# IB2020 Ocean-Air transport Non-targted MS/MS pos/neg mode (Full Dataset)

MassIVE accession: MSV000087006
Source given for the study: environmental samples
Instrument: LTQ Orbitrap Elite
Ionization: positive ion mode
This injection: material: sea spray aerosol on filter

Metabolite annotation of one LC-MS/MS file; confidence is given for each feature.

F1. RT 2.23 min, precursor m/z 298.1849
87.0434=10 (C4H7O2+); 89.0591=24 (C4H9O2+); 103.0383=74 (C4H7O3+); 107.0696=9 (C4H11O3+); 121.0854=30 (C5H13O3+); 131.0695=39 (C6H11O3+); 133.0853=65 (C6H13O3+); 147.0648=18 (C6H11O4+); 151.0953=10 (C6H15O4+); 158.0113=4; 195.1224=4 (C8H19O5+); 207.1220=100 (C9H19O5+ (loss of C3H9NO2)); 214.9810=4; 235.1161=39 (C10H19O6+ (loss of C2H9NO)); 253.1269=77 (C10H21O7+ (loss of C2H7N)); 280.0839=9; 280.1171=5; 280.1540=9; 280.1879=4
Call: Ion C12H28NO7+, likely [M+NH4]+ of C12H24O7; structure open. Class: Carboxylic acids and derivatives. Estimated probability 0.96.
Structure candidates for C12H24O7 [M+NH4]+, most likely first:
  CCOC(=O)COCCOCCOCCOCCO, p=0.48
  none of these, p=0.52

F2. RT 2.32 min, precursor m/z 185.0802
95.0490=7 (C6H7O+ (loss of C3H6O3)); 97.0641=15 (C6H9O+ (loss of C3H4O3)); 111.0438=9 (C6H7O2+ (loss of C3H6O2)); 111.0800=5 (C7H11O+ (loss of C2H2O3)); 115.0387=9 (C5H7O3+ (loss of C4H6O)); 121.0640=11 (C8H9O+ (loss of CH2O2 + H2O)); 123.0802=8 (C8H11O+ (loss of CH2O3)); 125.0231=5 (C6H5O3+ (loss of C3H8O)); 125.0591=100 (C7H9O2+ (loss of C2H4O2)); 125.0957=4; 127.0385=7 (C6H7O3+ (loss of C3H6O)); 129.0698=5; 139.0749=33 (C8H11O2+ (loss of CH2O2)); 141.0542=8 (C7H9O3+ (loss of C2H4O)); 141.0700=5; 149.0591=8 (C9H9O2+ (loss of 2 H2O)); 153.0177=4; 153.0532=5 (C8H9O3+ (loss of CH4O)); 157.0641=9; 157.1006=7; 167.0694=54 (C9H11O3+ (loss of H2O)); 185.0804=83 (precursor)
Call: Ion C9H13O4+, likely [M+H]+ of C9H12O4; structure open. Estimated probability 0.80.

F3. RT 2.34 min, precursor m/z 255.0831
167.0701=1 (C9H11O3+ (loss of CH5NaO3)); 191.0710=1; 193.0827=3 (C9H14NaO3+ (loss of CH2O3)); 195.0644=1 (C10H11O4+ (loss of H5NaO2)); 209.0784=2 (C9H14NaO4+ (loss of CH2O2)); 211.0593=1; 219.0631=1; 219.1016=1; 227.1431=1; 237.0725=19 (C10H14NaO5+ (loss of H2O)); 237.1260=1; 255.0828=100 (precursor)
Call: Composition C10H16NaO6+; not identified further. Another ion of the same compound would help confirm this. Estimated probability 0.96.
